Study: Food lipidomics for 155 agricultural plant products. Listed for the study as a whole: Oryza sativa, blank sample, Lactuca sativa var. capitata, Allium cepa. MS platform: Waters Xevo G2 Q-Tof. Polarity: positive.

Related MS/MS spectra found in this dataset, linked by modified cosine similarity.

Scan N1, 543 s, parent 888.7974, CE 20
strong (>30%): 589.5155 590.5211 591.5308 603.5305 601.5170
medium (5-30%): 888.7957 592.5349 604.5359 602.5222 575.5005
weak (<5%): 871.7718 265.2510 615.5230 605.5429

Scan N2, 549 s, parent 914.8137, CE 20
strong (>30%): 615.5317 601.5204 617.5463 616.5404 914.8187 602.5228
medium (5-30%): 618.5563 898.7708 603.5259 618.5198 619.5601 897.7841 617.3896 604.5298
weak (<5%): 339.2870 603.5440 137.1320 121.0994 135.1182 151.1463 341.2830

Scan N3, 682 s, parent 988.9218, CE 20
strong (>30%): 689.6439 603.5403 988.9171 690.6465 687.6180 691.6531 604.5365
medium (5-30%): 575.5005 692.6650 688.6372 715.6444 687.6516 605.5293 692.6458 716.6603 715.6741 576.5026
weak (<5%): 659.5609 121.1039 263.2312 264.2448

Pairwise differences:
N2 = N1 +C2H2 (26.0163)
N3 = N1 +C7H16 (100.1244)

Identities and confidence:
N1: Lipid: TG 53:3 (C56H102O6, [M+NH4]+). Only the total of carbons and double bonds is known.
N2: [M+NH4]+ of TG 55:4, C58H104O6 (rule-based lipid annotation). Sum composition; the individual chains are not resolved.
N3: Ion formula C63H122NO6+; adduct and structure open. Class: Glycerolipids.
